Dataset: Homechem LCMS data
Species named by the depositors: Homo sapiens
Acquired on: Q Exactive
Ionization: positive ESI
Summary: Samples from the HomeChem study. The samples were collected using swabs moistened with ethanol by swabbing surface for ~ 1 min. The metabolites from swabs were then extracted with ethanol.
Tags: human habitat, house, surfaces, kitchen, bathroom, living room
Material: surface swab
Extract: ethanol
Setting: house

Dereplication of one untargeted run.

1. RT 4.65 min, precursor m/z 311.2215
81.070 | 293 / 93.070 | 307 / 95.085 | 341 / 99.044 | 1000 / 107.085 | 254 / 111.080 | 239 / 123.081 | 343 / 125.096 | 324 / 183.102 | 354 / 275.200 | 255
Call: Tentative composition C18H31O4+.
Assigned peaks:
  81.070 = C6H9+
  93.070 = C7H9+
  95.085 = C7H11+
  99.044 = C5H7O2+
  107.085 = C8H11+
  111.080 = C7H11O+
  183.102 = C10H15O3+
  275.200 = C18H27O2+ (loss of 2 H2O)

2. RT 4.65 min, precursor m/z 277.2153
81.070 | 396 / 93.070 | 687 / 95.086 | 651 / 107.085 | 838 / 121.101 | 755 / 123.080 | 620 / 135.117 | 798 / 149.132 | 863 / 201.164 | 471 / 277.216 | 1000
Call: Composition C18H29O2+; not identified further.
Assigned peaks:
  81.070 = C6H9+
  93.070 = C7H9+
  95.086 = C7H11+
  107.085 = C8H11+
  135.117 = C10H15+
  149.132 = C11H17+
  201.164 = C15H21+ (loss of C3H8O2)
  277.216 = precursor

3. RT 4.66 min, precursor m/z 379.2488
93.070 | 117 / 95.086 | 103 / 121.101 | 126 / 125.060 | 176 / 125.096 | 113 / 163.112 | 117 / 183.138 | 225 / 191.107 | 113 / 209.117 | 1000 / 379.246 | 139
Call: Composition C22H35O5+; not identified further.
Assigned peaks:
  93.070 = C7H9+
  95.086 = C7H11+
  125.060 = C7H9O2+
  163.112 = C11H15O+
  183.138 = C11H19O2+
  191.107 = C12H15O2+
  209.117 = C12H17O3+
  379.246 = precursor

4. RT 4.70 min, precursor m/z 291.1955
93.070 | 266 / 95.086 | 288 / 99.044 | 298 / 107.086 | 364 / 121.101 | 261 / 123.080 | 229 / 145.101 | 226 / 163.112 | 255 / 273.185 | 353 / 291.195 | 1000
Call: Composition C18H27O3+; not identified further.
Assigned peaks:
  93.070 = C7H9+
  95.086 = C7H11+
  99.044 = C5H7O2+
  107.086 = C8H11+
  145.101 = C11H13+
  163.112 = C11H15O+
  273.185 = C18H25O2+ (loss of H2O)
  291.195 = precursor

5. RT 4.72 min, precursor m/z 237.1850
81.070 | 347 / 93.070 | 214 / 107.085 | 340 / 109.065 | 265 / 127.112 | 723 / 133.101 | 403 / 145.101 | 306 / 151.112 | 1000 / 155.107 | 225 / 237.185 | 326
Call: Composition C15H25O2+; not identified further.
Assigned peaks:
  81.070 = C6H9+
  93.070 = C7H9+
  107.085 = C8H11+
  109.065 = C7H9O+
  127.112 = C8H15O+
  133.101 = C10H13+
  151.112 = C10H15O+ (loss of C5H10O)
  155.107 = C9H15O2+ (loss of C6H10)
  237.185 = precursor

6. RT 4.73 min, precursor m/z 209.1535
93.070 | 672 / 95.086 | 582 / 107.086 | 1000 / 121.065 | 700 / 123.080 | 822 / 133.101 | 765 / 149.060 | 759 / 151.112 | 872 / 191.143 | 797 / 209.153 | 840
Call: Composition C13H21O2+; not identified further.
Assigned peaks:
  93.070 = C7H9+
  95.086 = C7H11+
  107.086 = C8H11+
  121.065 = C8H9O+ (loss of C5H12O)
  133.101 = C10H13+ (loss of C3H8O2)
  151.112 = C10H15O+ (loss of C3H6O)
  191.143 = C13H19O+ (loss of H2O)
  209.153 = precursor

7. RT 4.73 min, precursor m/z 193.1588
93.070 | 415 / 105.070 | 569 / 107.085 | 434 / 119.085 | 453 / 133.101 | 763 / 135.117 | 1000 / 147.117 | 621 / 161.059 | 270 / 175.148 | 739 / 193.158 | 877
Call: Composition C13H21O+; not identified further.
Assigned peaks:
  93.070 = C7H9+
  105.070 = C8H9+ (loss of C5H12O)
  107.085 = C8H11+ (loss of C5H10O)
  119.085 = C9H11+ (loss of C4H10O)
  133.101 = C10H13+ (loss of C3H8O)
  135.117 = C10H15+ (loss of C3H6O)
  147.117 = C11H15+ (loss of C2H6O)
  175.148 = C13H19+ (loss of H2O)
  193.158 = precursor

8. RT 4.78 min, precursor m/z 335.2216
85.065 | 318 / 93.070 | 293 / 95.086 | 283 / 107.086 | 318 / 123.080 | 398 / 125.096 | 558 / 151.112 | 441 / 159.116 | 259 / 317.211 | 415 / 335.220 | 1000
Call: Composition C20H31O4+; not identified further.
Assigned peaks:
  85.065 = C5H9O+
  93.070 = C7H9+
  95.086 = C7H11+
  107.086 = C8H11+
  151.112 = C10H15O+
  159.116 = C12H15+
  317.211 = C20H29O3+ (loss of H2O)
  335.220 = precursor
